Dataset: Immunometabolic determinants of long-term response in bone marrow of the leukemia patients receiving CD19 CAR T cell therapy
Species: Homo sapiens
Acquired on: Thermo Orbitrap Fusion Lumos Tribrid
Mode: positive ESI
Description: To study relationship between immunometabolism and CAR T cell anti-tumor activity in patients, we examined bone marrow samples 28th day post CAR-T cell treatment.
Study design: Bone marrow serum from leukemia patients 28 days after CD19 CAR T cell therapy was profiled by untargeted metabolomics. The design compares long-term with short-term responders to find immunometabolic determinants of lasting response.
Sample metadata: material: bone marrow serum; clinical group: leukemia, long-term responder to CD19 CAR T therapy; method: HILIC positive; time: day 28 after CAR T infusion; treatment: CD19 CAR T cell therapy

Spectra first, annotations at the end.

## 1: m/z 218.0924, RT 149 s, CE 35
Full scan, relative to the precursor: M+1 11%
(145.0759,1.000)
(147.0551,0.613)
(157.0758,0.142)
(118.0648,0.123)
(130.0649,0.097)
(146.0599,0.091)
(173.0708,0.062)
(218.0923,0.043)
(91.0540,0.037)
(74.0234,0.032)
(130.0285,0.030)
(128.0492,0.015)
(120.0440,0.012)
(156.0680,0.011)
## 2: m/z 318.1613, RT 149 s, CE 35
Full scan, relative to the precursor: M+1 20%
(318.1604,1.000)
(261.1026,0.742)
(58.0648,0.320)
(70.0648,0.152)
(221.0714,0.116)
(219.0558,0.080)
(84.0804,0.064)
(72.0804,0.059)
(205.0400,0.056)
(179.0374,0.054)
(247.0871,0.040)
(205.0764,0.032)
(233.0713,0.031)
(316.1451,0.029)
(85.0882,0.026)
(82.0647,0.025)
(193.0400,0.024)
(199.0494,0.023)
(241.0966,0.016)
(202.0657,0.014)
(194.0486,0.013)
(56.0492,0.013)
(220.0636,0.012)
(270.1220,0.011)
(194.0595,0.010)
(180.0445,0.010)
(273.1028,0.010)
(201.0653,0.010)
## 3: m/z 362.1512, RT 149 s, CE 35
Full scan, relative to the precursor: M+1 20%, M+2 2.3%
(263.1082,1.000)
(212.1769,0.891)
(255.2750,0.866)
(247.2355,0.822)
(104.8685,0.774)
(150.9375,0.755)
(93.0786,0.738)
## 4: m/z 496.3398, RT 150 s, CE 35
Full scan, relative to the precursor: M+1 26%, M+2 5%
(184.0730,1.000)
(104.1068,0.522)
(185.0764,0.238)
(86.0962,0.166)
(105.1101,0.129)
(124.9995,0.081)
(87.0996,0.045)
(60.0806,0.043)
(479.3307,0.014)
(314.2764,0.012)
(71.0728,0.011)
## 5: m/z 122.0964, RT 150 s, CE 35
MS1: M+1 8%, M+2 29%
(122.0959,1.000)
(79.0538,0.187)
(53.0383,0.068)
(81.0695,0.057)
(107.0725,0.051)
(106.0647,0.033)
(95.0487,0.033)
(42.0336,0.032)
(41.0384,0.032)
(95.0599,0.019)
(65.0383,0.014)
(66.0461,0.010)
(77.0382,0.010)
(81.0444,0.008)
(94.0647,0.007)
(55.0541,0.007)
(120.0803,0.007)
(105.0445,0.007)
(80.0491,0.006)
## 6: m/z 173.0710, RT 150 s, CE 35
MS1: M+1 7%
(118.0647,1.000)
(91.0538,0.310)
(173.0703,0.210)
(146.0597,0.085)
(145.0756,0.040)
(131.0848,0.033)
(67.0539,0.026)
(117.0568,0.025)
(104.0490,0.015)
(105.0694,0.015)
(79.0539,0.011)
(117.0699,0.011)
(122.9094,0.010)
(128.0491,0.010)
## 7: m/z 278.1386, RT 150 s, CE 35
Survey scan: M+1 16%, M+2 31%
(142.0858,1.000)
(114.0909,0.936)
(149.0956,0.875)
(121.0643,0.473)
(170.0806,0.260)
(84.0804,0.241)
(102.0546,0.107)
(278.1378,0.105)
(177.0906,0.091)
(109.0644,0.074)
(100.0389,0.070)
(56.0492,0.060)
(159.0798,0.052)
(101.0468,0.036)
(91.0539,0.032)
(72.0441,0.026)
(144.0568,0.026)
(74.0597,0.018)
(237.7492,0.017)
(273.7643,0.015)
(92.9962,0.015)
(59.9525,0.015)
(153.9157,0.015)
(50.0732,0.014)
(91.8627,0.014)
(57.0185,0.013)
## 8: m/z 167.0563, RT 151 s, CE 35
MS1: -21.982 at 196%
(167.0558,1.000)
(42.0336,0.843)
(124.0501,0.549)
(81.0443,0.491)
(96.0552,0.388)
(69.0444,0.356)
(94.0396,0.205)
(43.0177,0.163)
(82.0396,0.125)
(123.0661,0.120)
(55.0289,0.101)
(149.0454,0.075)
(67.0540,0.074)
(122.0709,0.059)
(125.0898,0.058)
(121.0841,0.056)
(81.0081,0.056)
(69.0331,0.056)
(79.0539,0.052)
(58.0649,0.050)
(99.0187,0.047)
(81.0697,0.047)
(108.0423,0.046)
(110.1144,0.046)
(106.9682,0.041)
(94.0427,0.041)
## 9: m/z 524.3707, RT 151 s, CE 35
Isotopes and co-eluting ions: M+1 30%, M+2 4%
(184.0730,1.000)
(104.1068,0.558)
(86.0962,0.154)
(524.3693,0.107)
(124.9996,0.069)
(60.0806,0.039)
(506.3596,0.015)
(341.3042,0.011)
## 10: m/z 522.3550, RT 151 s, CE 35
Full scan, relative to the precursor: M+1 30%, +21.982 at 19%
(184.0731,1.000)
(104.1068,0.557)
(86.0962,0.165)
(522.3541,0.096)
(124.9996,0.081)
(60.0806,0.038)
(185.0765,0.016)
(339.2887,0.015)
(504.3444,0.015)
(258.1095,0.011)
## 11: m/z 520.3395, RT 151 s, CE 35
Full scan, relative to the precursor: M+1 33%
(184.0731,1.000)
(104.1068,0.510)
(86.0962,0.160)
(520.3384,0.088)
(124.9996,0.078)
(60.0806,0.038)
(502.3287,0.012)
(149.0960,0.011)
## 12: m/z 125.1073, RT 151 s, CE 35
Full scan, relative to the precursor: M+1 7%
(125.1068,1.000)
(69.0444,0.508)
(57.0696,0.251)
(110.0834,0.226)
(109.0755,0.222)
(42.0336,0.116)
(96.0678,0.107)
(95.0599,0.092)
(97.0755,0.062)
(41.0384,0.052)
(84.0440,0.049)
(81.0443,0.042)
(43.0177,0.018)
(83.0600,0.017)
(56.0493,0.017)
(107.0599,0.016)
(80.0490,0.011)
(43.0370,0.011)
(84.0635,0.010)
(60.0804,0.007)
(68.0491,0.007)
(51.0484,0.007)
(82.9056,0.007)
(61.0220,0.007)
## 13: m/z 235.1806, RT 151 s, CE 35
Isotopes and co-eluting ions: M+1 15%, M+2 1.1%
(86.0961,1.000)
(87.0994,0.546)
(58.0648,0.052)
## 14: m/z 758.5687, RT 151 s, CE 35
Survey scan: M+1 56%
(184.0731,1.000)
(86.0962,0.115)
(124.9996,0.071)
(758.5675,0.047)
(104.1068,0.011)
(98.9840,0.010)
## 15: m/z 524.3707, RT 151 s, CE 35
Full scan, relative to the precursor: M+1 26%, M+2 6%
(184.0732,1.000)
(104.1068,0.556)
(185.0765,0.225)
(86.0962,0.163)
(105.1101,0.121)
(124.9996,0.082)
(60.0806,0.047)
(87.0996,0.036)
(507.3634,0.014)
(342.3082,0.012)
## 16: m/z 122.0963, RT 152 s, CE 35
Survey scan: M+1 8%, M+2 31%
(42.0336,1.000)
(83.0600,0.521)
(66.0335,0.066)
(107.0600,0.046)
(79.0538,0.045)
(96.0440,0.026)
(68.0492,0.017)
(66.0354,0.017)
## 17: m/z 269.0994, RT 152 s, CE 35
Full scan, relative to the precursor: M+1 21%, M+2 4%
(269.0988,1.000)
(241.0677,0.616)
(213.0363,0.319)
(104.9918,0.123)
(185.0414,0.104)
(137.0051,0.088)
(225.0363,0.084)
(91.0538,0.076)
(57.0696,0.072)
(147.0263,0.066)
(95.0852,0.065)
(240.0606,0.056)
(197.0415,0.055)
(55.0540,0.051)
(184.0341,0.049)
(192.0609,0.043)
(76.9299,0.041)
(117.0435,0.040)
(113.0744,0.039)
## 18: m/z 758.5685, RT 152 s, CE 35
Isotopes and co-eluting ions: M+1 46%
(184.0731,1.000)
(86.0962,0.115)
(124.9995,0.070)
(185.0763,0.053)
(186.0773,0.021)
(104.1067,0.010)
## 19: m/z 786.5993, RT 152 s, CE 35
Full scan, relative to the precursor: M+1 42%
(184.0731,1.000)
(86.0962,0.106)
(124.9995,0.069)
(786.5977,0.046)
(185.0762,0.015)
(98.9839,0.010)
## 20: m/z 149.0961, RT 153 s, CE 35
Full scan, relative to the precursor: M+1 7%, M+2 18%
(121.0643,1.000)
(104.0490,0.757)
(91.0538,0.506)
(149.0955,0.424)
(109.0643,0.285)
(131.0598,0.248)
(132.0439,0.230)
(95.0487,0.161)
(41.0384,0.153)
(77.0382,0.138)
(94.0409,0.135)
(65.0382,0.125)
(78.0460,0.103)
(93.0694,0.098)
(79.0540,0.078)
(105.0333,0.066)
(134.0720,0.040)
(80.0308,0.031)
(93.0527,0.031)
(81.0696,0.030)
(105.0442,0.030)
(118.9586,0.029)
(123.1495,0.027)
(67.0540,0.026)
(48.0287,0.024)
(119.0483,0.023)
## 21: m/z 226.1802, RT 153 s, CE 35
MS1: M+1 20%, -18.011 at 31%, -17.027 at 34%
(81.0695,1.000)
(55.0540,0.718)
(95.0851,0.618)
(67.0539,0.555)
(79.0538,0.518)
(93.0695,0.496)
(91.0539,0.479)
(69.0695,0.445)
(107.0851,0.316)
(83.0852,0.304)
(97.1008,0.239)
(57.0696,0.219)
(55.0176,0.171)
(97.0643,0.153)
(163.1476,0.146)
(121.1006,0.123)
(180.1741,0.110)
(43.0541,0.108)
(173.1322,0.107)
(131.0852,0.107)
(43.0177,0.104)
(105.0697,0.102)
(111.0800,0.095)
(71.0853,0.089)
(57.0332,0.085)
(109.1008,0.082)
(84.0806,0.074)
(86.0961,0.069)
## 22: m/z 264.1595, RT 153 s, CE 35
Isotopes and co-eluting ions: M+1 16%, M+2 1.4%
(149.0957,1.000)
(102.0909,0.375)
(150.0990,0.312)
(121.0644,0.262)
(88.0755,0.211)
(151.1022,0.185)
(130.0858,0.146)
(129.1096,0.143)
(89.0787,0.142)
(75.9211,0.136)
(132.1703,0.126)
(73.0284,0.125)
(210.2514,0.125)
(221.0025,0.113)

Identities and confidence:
1 (218.0924): C11H12N3O2+; most likely C11H11N3O2 as [M+H]+. No structure assigned.
Peaks: 118.0648: C8H8N+; 130.0649: C9H8N+; 145.0759: C9H9N2+; 146.0599: C9H8NO+; 147.0551: C8H7N2O+; 157.0758: C10H9N2+; 173.0708: C10H9N2O+; 218.0923: precursor
2 (318.1613): Composition C17H21FN3O2+; not identified further. Class: Quinolines and derivatives. May be an in-source fragment. Confidence 0.99.
Peaks: 58.0648: C3H8N+; 70.0648: C4H8N+; 72.0804: C4H10N+; 84.0804: C5H10N+; 205.0400: C10H6FN2O2+; 205.0764: C11H10FN2O+; 219.0558: C11H8FN2O2+; 221.0714: C11H10FN2O2+; 233.0713: C12H10FN2O2+; 247.0871: C13H12FN2O2+; 261.1026: C14H14FN2O2+; 318.1604: precursor
3 (362.1512): Unknown.
4 (496.3398): Lipid: LPC 16:0 (C24H50NO7P, [M+H]+).
Peaks: 60.0806: C3H10N+; 86.0962: C5H12N+; 104.1068: C5H14NO+; 124.9995: C2H6O4P+; 184.0730: C5H15NO4P+
5 (122.0964): Composition C8H12N+; not identified further. Class: Pyridines and derivatives.
Peaks: 41.0384: C3H5+; 42.0336: C2H4N+; 53.0383: C4H5+; 65.0383: C5H5+; 77.0382: C6H5+; 79.0538: C6H7+; 81.0695: C6H9+; 106.0647: C7H8N+; 107.0725: C7H9N+•; 122.0959: precursor
6 (173.0710): Composition C10H9N2O+; not identified further. Confidence 1.00.
Peaks: 91.0538: C7H7+; 118.0647: C8H8N+; 146.0597: C9H8NO+; 173.0703: precursor
7 (278.1386): C15H20NO4+; most likely C15H19NO4 as [M+H]+. No structure assigned. Class: Carboxylic acids and derivatives.
Peaks: 56.0492: C3H6N+; 84.0804: C5H10N+; 100.0389: C4H6NO2+; 102.0546: C4H8NO2+; 109.0644: C7H9O+; 114.0909: C6H12NO+; 121.0643: C8H9O+; 142.0858: C7H12NO2+; 149.0956: C10H13O+; 159.0798: C11H11O+; 170.0806: C8H12NO3+; 177.0906: C11H13O2+; 278.1378: precursor
8 (167.0563): C6H7N4O2+; most likely C6H6N4O2 as [M+H]+. No structure assigned. Class: Imidazopyrimidines. Confidence 0.99.
Peaks: 42.0336: C2H4N+; 43.0177: C2H3O+; 55.0289: C2H3N2+; 69.0331: C4H5O+; 69.0444: C3H5N2+; 81.0081: C3HN2O+; 81.0443: C4H5N2+; 82.0396: C3H4N3+; 94.0396: C4H4N3+; 96.0552: C4H6N3+; 99.0187: C3H3N2O2+; 123.0661: C5H7N4+; 124.0501: C5H6N3O+; 149.0454: C6H5N4O+; 167.0558: precursor
Possible structures for C6H6N4O2 [M+H]+ (probability): 3-Methylxanthine, Cn1c(=O)[nH]c(=O)c2[nH]cnc21 27%; 7-methylxanthine, Cn1cnc2nc(O)nc(O)c21 5%; 5-methyl-3H-purine-2,6-dione, CC12N=CN=C1NC(=O)NC2=O 4%; something else 64%
9 (524.3707): LPC 18:0, C26H54NO7P, [M+H]+; lysophosphatidylcholine by its class-specific fragments.
Peaks: 86.0962: C5H12N+; 104.1068: C5H14NO+; 124.9996: C2H6O4P+; 184.0730: C5H15NO4P+; 524.3693: precursor
10 (522.3550): [M+H]+ of LPC 18:1, C26H52NO7P (rule-based lipid annotation).
Peaks: 86.0962: C5H12N+; 104.1068: C5H14NO+; 124.9996: C2H6O4P+; 184.0731: C5H15NO4P+; 522.3541: precursor
11 (520.3395): Lipid: LPC 18:2 (C26H50NO7P, [M+H]+).
Peaks: 86.0962: C5H12N+; 104.1068: C5H14NO+; 124.9996: C2H6O4P+; 184.0731: C5H15NO4P+; 520.3384: precursor
12 (125.1073): Composition C7H13N2+; not identified further. Class: Azoles.
Peaks: 41.0384: C3H5+; 42.0336: C2H4N+; 57.0696: C4H9+; 69.0444: C3H5N2+; 81.0443: C4H5N2+; 95.0599: C5H7N2+; 97.0755: C5H9N2+; 109.0755: C6H9N2+; 125.1068: precursor
13 (235.1806): C14H23N2O+; most likely C14H22N2O as [M+H]+. No structure assigned. Class: Benzene and substituted derivatives. Confidence 0.99.
Peaks: 58.0648: C3H8N+; 86.0961: C5H12N+
14 (758.5687): Level 3: PC 34:2 | C42H80NO8P | [M+H]+.
Peaks: 86.0962: C5H12N+; 124.9996: C2H6O4P+; 184.0731: C5H15NO4P+; 758.5675: precursor
15 (524.3707): Fragments are those of a lysophosphatidylcholine. Mass fits LPC 18:0, C26H54NO7P, as [M+H]+.
Peaks: 60.0806: C3H10N+; 86.0962: C5H12N+; 104.1068: C5H14NO+; 124.9996: C2H6O4P+; 184.0732: C5H15NO4P+
16 (122.0963): C8H12N+; most likely C8H11N as [M+H]+. No structure assigned. Confidence 0.94.
Peaks: 42.0336: C2H4N+; 66.0335: C4H4N+; 79.0538: C6H7+
Possible structures for C8H11N [M+H]+ (probability): Phenethylamine, NCCc1ccccc1 9%; 2,6-Xylidine, Cc1cccc(C)c1N 4%; something else 87%
17 (269.0994): 2,4-Diethyl-thioxanthen-9-one, CCc1cc(CC)c2sc3ccccc3c(=O)c2c1 or a close isomer (C17H16OS, [M+H]+). Class: Benzothiophenes. Confidence 0.90.
Peaks: 55.0540: C4H7+; 57.0696: C4H9+; 91.0538: C7H7+; 95.0852: C7H11+; 137.0051: C7H5OS+; 147.0263: C9H7S+; 185.0414: C12H9S+; 197.0415: C13H9S+; 213.0363: C13H9OS+; 225.0363: C14H9OS+; 241.0677: C15H13OS+; 269.0988: precursor
Possible structures for C17H16OS [M+H]+ (probability): 2,4-Diethyl-thioxanthen-9-one, CCc1cc(CC)c2sc3ccccc3c(=O)c2c1 45%; something else 55%
18 (758.5685): PC 34:2, C42H80NO8P, [M+H]+; phosphatidylcholine by its class-specific fragments.
Peaks: 86.0962: C5H12N+; 124.9995: C2H6O4P+; 184.0731: C5H15NO4P+
19 (786.5993): phosphatidylcholine; PC 36:2; C44H84NO8P; [M+H]+.
Peaks: 86.0962: C5H12N+; 124.9995: C2H6O4P+; 184.0731: C5H15NO4P+; 786.5977: precursor
20 (149.0961): Composition C10H13O+; not identified further.
Peaks: 41.0384: C3H5+; 65.0382: C5H5+; 77.0382: C6H5+; 78.0460: C6H6+•; 79.0540: C6H7+; 91.0538: C7H7+; 93.0694: C7H9+; 94.0409: C6H6O+•; 95.0487: C6H7O+; 105.0333: C7H5O+; 109.0643: C7H9O+; 121.0643: C8H9O+; 149.0955: precursor
Possible structures for C10H12O [M+H]+ (probability): Anethole, CC=Cc1ccc(OC)cc1 29%; something else 71%
21 (226.1802): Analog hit: FA 13:1;O2 | [M+H-H2O]+ | delta -0.9840 | +HN -O. That gives C13H24NO2+. Probably O replaced by NH (such as acid to amide); the site is not known. Treat the relationship as a lead only.
Peaks: 55.0176: C3H3O+; 55.0540: C4H7+; 57.0332: C3H5O+; 57.0696: C4H9+; 67.0539: C5H7+; 69.0695: C5H9+; 71.0853: C5H11+; 79.0538: C6H7+; 81.0695: C6H9+; 83.0852: C6H11+; 84.0806: C5H10N+; 93.0695: C7H9+; 95.0851: C7H11+; 97.0643: C6H9O+; 97.1008: C7H13+; 107.0851: C8H11+; 109.1008: C8H13+; 111.0800: C7H11O+; 121.1006: C9H13+; 163.1476: C12H19+; 180.1741: C12H22N+
22 (264.1595): C15H22NO3+; most likely C15H21NO3 as [M+H]+. No structure assigned. Confidence 0.95.
Peaks: 73.0284: C3H5O2+; 88.0755: C4H10NO+; 102.0909: C5H12NO+; 121.0644: C8H9O+; 130.0858: C6H12NO2+; 149.0957: C10H13O+
Possible structures for C15H21NO3 [M+H]+ (probability): 2-(4-methoxyphenyl)-2-methyl-1-morpholin-4-ylpropan-1-one, COc1ccc(C(C)(C)C(=O)N2CCOCC2)cc1 6%; 1-(4-methoxyphenyl)-2-methyl-2-morpholin-4-ylpropan-1-one, COc1ccc(C(=O)C(C)(C)N2CCOCC2)cc1 4%; 2-(2-methoxyphenyl)-2-methyl-1-morpholin-4-ylpropan-1-one, COc1ccccc1C(C)(C)C(=O)N1CCOCC1 3%; something else 87%
